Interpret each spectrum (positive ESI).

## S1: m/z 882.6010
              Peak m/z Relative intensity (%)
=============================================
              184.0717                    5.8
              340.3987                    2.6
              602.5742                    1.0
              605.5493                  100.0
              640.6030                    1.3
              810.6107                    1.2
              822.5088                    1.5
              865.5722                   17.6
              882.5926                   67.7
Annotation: Level 3: PI 36:1 | C45H85O13P | [M+NH4]+. Sum composition; the individual chains are not resolved. It comes off at 6.4 min.
Fragment ions: 605.5493: C39H73O4+

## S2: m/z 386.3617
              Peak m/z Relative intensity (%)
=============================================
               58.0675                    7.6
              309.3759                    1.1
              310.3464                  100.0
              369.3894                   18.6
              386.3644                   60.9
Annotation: The ion is C23H48NO3+. Confidence 0.98. It comes off at 6.4 min.
Fragment ions: 386.3644: C23H48NO3+ (precursor); 310.3464: C21H44N+

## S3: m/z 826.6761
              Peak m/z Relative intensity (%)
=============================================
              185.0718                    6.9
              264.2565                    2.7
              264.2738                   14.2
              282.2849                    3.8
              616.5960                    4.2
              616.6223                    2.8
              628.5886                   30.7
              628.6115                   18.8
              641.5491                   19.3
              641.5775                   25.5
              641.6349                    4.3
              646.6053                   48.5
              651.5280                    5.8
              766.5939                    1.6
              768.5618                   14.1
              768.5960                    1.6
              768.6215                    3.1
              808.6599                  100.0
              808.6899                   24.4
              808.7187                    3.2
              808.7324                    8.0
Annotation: Ion C48H92NO9+, likely [M+H]+ of C48H91NO9; structure open. Class: Sphingolipids. Confidence 0.93. It comes off at 6.7 min.
Fragment ions: 808.6599: C48H90NO8+; 646.6053: C46H78O+•; 628.6115: C43H80O2+•; 628.5886: C38H78NO5+

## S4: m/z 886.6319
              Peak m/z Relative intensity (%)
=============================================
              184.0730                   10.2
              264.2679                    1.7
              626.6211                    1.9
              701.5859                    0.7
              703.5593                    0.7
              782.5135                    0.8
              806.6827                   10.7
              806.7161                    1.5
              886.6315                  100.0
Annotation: Level 3: PC 44:8 | C52H88NO8P | [M+H]+. It comes off at 7.0 min.
Fragment ions: 886.6315: C52H89NO8P+ (precursor); 626.6211: C43H80NO+; 264.2679: C18H34N+; 184.0730: C5H15NO4P+

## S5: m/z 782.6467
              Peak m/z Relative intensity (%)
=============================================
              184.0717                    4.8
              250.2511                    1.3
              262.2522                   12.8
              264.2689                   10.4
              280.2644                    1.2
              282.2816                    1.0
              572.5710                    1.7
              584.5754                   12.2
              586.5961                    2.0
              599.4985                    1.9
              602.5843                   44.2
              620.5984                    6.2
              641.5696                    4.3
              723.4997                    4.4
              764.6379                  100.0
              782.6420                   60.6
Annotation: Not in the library, but it fragments like HexCer 42:2;O2 offset by -28.0313 = -C2H4. So [M+H]+ of C46H87NO8. The formula is firmer than the structure. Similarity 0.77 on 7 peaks. It comes off at 7.4 min.
Fragment ions: 782.6420: C46H88NO8+ (precursor); 764.6379: C46H86NO7+; 602.5843: C40H76NO2+; 584.5754: C40H74NO+; 280.2644: C18H34NO+; 262.2522: C18H32N+; 250.2511: C17H32N+

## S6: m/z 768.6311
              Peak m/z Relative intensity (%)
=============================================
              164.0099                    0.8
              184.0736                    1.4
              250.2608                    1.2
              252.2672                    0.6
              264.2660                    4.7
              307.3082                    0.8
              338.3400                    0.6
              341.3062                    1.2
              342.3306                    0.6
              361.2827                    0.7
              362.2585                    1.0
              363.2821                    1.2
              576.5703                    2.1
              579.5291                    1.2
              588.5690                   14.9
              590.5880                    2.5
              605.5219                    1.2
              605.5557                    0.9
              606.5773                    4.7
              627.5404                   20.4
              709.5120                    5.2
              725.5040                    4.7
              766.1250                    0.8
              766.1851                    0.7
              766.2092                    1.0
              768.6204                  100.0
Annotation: Ion C45H86NO8+, likely [M+H]+ of C45H85NO8; structure open. Confidence 0.91. It comes off at 7.5 min.
Fragment ions: 606.5773: C39H76NO3+; 590.5880: C39H76NO2+; 588.5690: C39H74NO2+; 576.5703: C38H74NO2+; 341.3062: C21H41O3+

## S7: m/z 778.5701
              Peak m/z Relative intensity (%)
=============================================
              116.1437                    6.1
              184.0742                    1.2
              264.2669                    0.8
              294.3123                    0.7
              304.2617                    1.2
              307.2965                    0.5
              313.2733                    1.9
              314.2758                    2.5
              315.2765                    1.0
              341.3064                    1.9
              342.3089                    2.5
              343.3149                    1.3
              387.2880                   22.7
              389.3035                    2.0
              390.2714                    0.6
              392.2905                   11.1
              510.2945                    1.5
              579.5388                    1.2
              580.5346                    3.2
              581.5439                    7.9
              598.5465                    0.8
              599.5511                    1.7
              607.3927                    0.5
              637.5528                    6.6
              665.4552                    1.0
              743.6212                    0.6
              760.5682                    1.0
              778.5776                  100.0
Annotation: The ion is C45H81NO7P+. Class: Glycerophospholipids. Confidence 0.98. It comes off at 7.6 min.
Fragment ions: 778.5776: C45H81NO7P+ (precursor); 760.5682: C45H79NO6P+; 665.4552: C38H66O7P+; 510.2945: C27H45NO6P+; 392.2905: C20H43NO4P+; 389.3035: C25H41O3+; 387.2880: C25H39O3+; 341.3064: C21H41O3+; 313.2733: C19H37O3+; 304.2617: C20H34NO+; 184.0742: C5H15NO4P+; 116.1437: C7H18N+

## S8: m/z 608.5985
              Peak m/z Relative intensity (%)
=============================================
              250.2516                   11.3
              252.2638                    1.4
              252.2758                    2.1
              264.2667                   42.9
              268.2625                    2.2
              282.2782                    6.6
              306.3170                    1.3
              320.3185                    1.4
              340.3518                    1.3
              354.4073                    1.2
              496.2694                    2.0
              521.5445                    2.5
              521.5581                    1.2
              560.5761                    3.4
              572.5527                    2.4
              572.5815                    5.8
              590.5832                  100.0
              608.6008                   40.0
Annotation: Fragments are those of a ceramide. Mass fits Cer 18:1;O2/21:0, C39H77NO3, as [M+H]+. Double-bond positions are not determined. It comes off at 8.2 min.
Fragment ions: 608.6008: C39H78NO3+ (precursor); 590.5832: C39H76NO2+; 282.2782: C18H36NO+; 264.2667: C18H34N+; 250.2516: C17H32N+

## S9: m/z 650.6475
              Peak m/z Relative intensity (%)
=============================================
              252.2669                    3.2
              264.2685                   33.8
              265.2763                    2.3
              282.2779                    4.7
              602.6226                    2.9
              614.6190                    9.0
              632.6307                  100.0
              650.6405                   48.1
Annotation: Level 3: C42H83NO3 | [M+H]+ | Cer 18:1;O2/24:0 or isomer. (ceramide). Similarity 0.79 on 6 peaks. It comes off at 8.4 min.
Fragment ions: 650.6405: C42H84NO3+ (precursor); 632.6307: C42H82NO2+; 614.6190: C42H80NO+; 282.2779: C18H36NO+; 264.2685: C18H34N+; 252.2669: C17H34N+

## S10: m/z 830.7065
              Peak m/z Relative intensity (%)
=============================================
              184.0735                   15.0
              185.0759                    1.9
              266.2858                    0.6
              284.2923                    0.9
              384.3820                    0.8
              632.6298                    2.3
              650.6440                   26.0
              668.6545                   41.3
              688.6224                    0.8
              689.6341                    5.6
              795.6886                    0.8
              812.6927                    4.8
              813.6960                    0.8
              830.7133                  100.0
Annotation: Level 3: related to HexCer 42:0;O4, with -O (-15.9949 Da). Formula C48H95NO9, [M+H]+. The scaffold is a hypothesis. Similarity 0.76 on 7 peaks. It comes off at 8.4 min.
Fragment ions: 830.7133: C48H96NO9+ (precursor); 384.3820: C24H50NO2+; 184.0735: C9H12O4+•

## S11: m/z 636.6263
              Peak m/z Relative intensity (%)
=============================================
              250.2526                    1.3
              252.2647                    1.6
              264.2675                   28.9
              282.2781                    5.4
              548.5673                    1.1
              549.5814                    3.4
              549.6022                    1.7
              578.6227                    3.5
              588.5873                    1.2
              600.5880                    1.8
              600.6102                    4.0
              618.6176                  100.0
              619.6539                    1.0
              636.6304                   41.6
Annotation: Ion C41H82NO3+, likely [M+H]+ of C41H81NO3; structure open. Class: Sphingolipids. Confidence 0.99. It comes off at 8.7 min.
Fragment ions: 636.6304: C41H82NO3+ (precursor); 618.6176: C41H80NO2+; 600.6102: C41H78NO+; 282.2781: C18H36NO+; 264.2675: C18H34N+

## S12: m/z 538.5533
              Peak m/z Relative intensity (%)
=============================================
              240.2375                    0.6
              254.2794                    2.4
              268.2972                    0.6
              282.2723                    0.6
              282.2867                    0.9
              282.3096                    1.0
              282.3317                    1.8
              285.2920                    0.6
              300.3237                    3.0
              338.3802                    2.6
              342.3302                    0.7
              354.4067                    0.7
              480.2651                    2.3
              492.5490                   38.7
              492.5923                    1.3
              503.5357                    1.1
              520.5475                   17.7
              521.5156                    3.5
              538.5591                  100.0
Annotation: Ion C35H72NO2+, likely [M+H]+ of C35H71NO2; structure open. Confidence 0.92. It comes off at 9.1 min.
Fragment ions: 538.5591: C35H72NO2+ (precursor); 520.5475: C35H70NO+; 492.5490: C34H70N+; 300.3237: C19H42NO+

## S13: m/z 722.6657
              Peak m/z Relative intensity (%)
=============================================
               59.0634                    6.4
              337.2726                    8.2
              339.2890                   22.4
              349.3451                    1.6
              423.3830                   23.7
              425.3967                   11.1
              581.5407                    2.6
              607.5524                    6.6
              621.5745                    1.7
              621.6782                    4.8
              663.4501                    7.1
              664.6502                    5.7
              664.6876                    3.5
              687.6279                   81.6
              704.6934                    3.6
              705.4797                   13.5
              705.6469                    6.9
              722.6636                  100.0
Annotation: DG 42:2, C45H84O5, [M+NH4]+; diacylglycerol by its class-specific fragments. It comes off at 9.3 min.
Fragment ions: 722.6636: C45H88NO5+ (precursor); 687.6279: C45H83O4+; 425.3967: C27H53O3+; 423.3830: C27H51O3+; 339.2890: C21H39O3+; 337.2726: C21H37O3+

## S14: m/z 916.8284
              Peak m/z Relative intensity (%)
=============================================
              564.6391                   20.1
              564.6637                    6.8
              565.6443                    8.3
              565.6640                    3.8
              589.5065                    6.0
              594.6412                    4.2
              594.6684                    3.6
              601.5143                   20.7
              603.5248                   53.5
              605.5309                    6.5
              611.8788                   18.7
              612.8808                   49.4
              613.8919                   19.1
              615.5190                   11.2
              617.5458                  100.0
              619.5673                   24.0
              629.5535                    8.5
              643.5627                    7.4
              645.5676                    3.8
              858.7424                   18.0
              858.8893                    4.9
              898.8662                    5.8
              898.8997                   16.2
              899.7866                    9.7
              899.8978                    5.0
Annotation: The ion is best explained as C58H110NO6+. It comes off at 10.8 min.
Fragment ions: 643.5627: C42H75O4+; 629.5535: C41H73O4+; 619.5673: C40H75O4+; 617.5458: C40H73O4+; 615.5190: C39H69NO4+•; 603.5248: C38H69NO4+•; 601.5143: C39H69O4+

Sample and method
Species: Mus musculus
Time: 16 weeks of age
Treatment: control diet
Material: dorsal root ganglia
Strain: C57BL/6
Title: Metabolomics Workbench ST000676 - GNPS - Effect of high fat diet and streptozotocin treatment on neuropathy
